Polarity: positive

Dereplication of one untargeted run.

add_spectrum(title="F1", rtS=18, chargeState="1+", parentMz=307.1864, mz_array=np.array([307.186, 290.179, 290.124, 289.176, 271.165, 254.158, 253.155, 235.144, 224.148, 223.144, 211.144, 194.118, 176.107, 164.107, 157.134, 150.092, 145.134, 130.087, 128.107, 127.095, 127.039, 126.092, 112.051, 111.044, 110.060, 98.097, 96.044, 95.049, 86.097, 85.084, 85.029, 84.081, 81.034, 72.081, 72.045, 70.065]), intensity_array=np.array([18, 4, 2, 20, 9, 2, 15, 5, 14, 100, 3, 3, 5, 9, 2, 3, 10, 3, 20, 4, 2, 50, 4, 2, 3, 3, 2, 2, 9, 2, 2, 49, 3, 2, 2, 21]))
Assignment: Likely formula C13H26N2O6 ([M+H]+, ion C13H27N2O6+). Likely class: Organooxygen compounds. (p = 0.98).
Ranked candidates for C13H26N2O6 [M+H]+: CC(=O)NCCCCCNCC(=O)C(O)C(O)C(O)CO (in silico): 18%; CC(=O)NCCCCCNCC1(O)OC(CO)C(O)C1O (in silico): 3%; not listed: 79%
Fragment ions: 307.186: C13H27N2O6+ precursor; 289.176: C13H25N2O5+ (loss of H2O); 271.165: C13H23N2O4+ (loss of 2 H2O); 253.155: C13H21N2O3+ (loss of 3 H2O); 235.144: C13H19N2O2+ (loss of H8O4); 223.144: C12H19N2O2+ (loss of CH8O4); 176.107: C11H14NO+; 164.107: C10H14NO+; 145.134: C7H17N2O+; 128.107: C7H14NO+; 126.092: C7H12NO+; 86.097: C5H12N+; 84.081: C5H10N+; 70.065: C4H8N+

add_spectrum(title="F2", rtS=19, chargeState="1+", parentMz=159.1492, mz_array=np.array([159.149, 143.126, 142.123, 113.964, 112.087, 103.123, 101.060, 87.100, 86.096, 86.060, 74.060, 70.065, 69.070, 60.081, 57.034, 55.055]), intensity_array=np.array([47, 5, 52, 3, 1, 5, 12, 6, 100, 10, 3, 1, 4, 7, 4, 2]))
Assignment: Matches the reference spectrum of C3:0 Cadaverine. Formula C8H18N2O, ion [M+H]+, structure C(N)CCCCNC(=O)CC.
Fragment ions: 159.149: C8H19N2O+ precursor; 142.123: C8H16NO+ (loss of NH3); 103.123: C5H15N2+ (loss of C3H4O); 86.096: C5H12N+ (loss of C3H7NO); 86.060: C4H8NO+ (loss of C4H11N); 74.060: C3H8NO+ (loss of C5H11N); 69.070: C5H9+ (loss of C3H10N2O); 60.081: C3H10N+ (loss of C5H9NO); 57.034: C3H5O+

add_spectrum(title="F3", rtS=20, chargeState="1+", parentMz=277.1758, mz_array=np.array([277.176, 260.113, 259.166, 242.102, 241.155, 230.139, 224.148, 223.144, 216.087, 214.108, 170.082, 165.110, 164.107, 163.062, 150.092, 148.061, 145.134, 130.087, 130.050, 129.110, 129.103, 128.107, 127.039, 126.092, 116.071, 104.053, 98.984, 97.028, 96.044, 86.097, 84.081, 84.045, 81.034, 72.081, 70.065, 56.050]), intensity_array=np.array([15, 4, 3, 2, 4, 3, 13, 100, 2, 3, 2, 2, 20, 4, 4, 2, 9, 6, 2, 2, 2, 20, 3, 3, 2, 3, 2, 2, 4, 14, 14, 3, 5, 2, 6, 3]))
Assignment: Likely formula C12H24N2O5 ([M+H]+, ion C12H25N2O5+). (p = 0.97).
Ranked candidates for C12H24N2O5 [M+H]+: CC(=O)NCCCCCNCC(=O)C(O)C(O)CO (in silico): 15%; CC(=O)NCCCCCNCC1(O)OCC(O)C1O (in silico): 5%; not listed: 80%
Fragment ions: 277.176: C12H25N2O5+ precursor; 241.155: C12H21N2O3+ (loss of 2 H2O); 223.144: C12H19N2O2+ (loss of 3 H2O); 164.107: C10H14NO+; 150.092: C9H12NO+; 145.134: C7H17N2O+; 130.087: C6H12NO2+; 128.107: C7H14NO+; 96.044: C5H6NO+; 86.097: C5H12N+; 84.081: C5H10N+; 81.034: C5H5O+; 70.065: C4H8N+

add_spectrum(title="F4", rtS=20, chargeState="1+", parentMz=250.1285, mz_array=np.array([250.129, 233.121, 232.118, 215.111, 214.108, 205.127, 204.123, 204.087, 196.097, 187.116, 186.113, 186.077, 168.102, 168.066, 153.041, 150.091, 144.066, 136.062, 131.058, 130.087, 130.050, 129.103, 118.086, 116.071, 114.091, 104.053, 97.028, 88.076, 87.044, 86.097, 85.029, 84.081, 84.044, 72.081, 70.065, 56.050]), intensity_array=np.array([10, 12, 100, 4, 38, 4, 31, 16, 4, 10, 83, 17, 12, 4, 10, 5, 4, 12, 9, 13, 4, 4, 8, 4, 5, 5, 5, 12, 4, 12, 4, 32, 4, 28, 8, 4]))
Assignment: Likely formula C10H19NO6 ([M+H]+, ion C10H20NO6+). (p = 0.97).
Ranked candidates for C10H19NO6 [M+H]+: CC(C)C(NCC1(O)OCC(O)C1O)C(=O)O (in silico): 14%; CC(C)C(NCC(=O)C(O)C(O)CO)C(=O)O: 13%; O=C(O)CCCCNCC1(O)OCC(O)C1O: 4%; not listed: 69%
Fragment ions: 250.129: C10H20NO6+ precursor; 232.118: C10H18NO5+ (loss of H2O); 214.108: C10H16NO4+ (loss of 2 H2O); 204.123: C9H18NO4+ (loss of CH2O2); 204.087: C8H14NO5+ (loss of C2H6O); 186.113: C9H16NO3+ (loss of CH2O2 + H2O); 186.077: C8H12NO4+ (loss of C2H8O2); 168.102: C9H14NO2+ (loss of CH6O4); 150.091: C9H12NO+; 130.087: C6H12NO2+; 118.086: C5H12NO2+; 114.091: C6H12NO+; 97.028: C5H5O2+; 88.076: C4H10NO+; 86.097: C5H12N+; 85.029: C4H5O2+; 84.081: C5H10N+; 84.044: C4H6NO+; 72.081: C4H10N+; 70.065: C4H8N+

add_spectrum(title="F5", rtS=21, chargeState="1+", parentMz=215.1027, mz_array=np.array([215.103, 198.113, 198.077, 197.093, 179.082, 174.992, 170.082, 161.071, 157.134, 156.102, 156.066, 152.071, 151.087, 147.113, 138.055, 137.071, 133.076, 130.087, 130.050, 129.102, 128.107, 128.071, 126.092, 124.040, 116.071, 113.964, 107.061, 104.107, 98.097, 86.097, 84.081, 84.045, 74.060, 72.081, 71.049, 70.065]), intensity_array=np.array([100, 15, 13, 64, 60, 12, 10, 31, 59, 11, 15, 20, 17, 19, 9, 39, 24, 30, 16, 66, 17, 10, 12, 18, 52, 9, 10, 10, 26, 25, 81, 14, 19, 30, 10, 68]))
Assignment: Likely formula C9H14N2O4 ([M+H]+, ion C9H15N2O4+). Likely class: Carboxylic acids and derivatives. (p = 0.81).
Fragment ions: 215.103: C9H15N2O4+ precursor; 198.077: C9H12NO4+ (loss of NH3); 197.093: C9H13N2O3+ (loss of H2O); 179.082: C9H11N2O2+ (loss of 2 H2O); 170.082: C8H12NO3+ (loss of CH3NO); 161.071: C9H9N2O+ (loss of 3 H2O); 156.102: C8H14NO2+ (loss of CHNO2); 156.066: C7H10NO3+ (loss of C2H5NO); 152.071: C8H10NO2+ (loss of CH5NO2); 151.087: C8H11N2O+ (loss of CH2O2 + H2O); 138.055: C7H8NO2+ (loss of C2H7NO2); 137.071: C7H9N2O+ (loss of C2H6O3); 133.076: C8H9N2+ (loss of CH6O4); 130.087: C6H12NO2+ (loss of C3H3NO2); 130.050: C5H8NO3+ (loss of C4H7NO); 129.102: C6H13N2O+ (loss of C3H2O3); 128.107: C7H14NO+ (loss of C2HNO3); 128.071: C6H10NO2+ (loss of C3H5NO2); 126.092: C7H12NO+ (loss of C2H3NO3); 124.040: C6H6NO2+ (loss of C3H9NO2); 116.071: C5H10NO2+ (loss of C4H5NO2); 107.061: C6H7N2+; 98.097: C6H12N+; 86.097: C5H12N+; 84.081: C5H10N+; 84.045: C4H6NO+; 74.060: C3H8NO+; 72.081: C4H10N+; 71.049: C4H7O+; 70.065: C4H8N+

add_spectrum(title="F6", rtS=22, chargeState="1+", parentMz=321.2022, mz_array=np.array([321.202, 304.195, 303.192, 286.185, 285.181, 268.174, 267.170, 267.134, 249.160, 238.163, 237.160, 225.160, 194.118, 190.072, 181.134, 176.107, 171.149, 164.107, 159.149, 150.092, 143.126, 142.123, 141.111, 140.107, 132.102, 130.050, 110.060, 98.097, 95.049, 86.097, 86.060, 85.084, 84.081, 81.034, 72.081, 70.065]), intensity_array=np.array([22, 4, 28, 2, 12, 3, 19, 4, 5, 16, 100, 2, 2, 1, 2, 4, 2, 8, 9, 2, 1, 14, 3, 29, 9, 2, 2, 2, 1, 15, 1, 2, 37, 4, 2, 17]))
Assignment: Likely formula C14H28N2O6 ([M+H]+, ion C14H29N2O6+). (p = 0.97).
Ranked candidates for C14H28N2O6 [M+H]+: CCC(=O)NCCCCCNCC(=O)C(O)C(O)C(O)CO (in silico): 20%; not listed: 80%
Fragment ions: 321.202: C14H29N2O6+ precursor; 303.192: C14H27N2O5+ (loss of H2O); 285.181: C14H25N2O4+ (loss of 2 H2O); 267.170: C14H23N2O3+ (loss of 3 H2O); 249.160: C14H21N2O2+ (loss of H8O4); 237.160: C13H21N2O2+ (loss of CH8O4); 176.107: C11H14NO+; 164.107: C10H14NO+; 159.149: C8H19N2O+; 142.123: C8H16NO+; 140.107: C8H14NO+; 132.102: C6H14NO2+; 86.097: C5H12N+; 84.081: C5H10N+; 81.034: C5H5O+; 70.065: C4H8N+

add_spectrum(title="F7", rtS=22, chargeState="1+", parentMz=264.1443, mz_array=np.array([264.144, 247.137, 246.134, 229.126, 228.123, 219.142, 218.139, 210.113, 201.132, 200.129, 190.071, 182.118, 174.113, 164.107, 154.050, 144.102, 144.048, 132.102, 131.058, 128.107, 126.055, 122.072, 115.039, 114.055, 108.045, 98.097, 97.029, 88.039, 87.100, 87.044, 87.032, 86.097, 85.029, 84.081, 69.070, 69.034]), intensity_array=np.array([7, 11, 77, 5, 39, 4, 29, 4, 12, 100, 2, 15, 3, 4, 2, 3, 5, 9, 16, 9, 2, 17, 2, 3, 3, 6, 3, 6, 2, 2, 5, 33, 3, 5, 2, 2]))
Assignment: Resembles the [M+H]+ spectrum of a known compound (CC(C)(C)C(N)C(=O)OCC(=O)C(O)C(O)C(O)CO, m/z 294.1547); the precursor differs by -CH2O. Ion C11H22NO6+, neutral C11H21NO6. The scaffold is a hypothesis.
Fragment ions: 264.144: C11H22NO6+ precursor; 246.134: C11H20NO5+ (loss of H2O); 228.123: C11H18NO4+ (loss of 2 H2O); 218.139: C10H20NO4+ (loss of CH2O2); 210.113: C11H16NO3+ (loss of 3 H2O); 200.129: C10H18NO3+ (loss of CH2O2 + H2O); 182.118: C10H16NO2+ (loss of CH6O4); 164.107: C10H14NO+; 144.102: C7H14NO2+; 132.102: C6H14NO2+; 128.107: C7H14NO+; 126.055: C6H8NO2+; 98.097: C6H12N+; 97.029: C5H5O2+; 86.097: C5H12N+; 85.029: C4H5O2+; 84.081: C5H10N+; 69.070: C5H9+

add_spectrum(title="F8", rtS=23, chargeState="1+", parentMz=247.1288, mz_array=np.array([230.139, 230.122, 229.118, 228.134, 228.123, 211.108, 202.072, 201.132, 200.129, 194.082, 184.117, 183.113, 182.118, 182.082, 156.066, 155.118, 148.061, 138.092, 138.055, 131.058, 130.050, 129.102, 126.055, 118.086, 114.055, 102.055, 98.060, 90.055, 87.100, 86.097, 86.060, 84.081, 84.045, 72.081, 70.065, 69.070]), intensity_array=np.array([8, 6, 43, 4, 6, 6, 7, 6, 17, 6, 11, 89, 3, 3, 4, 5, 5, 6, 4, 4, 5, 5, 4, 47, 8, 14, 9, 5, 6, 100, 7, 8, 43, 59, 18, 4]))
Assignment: Likely formula C10H18N2O5 ([M+H]+, ion C10H19N2O5+). Likely class: Carboxylic acids and derivatives. (p = 0.99).
Ranked candidates for C10H18N2O5 [M+H]+: H-glu-val-oh, CC(C)C(NC(=O)C(N)CCC(=O)O)C(=O)O: 49%; gamma-glutamylvaline, CC(C)C(NC(=O)CCC(N)C(=O)O)C(=O)O: 9%; not listed: 42%
Fragment ions: 229.118: C10H17N2O4+ (loss of H2O); 211.108: C10H15N2O3+ (loss of 2 H2O); 202.072: C8H12NO5+ (loss of C2H7N); 194.082: C10H12NO3+ (loss of 2 H2O + NH3); 183.113: C9H15N2O2+ (loss of CH2O2 + H2O); 156.066: C7H10NO3+ (loss of C3H9NO2); 155.118: C8H15N2O+ (loss of C2H4O4); 148.061: C5H10NO4+ (loss of C5H9NO); 138.092: C8H12NO+; 130.050: C5H8NO3+; 129.102: C6H13N2O+; 118.086: C5H12NO2+; 114.055: C5H8NO2+; 102.055: C4H8NO2+; 98.060: C5H8NO+; 90.055: C3H8NO2+; 86.097: C5H12N+; 86.060: C4H8NO+; 84.081: C5H10N+; 84.045: C4H6NO+; 72.081: C4H10N+; 70.065: C4H8N+; 69.070: C5H9+
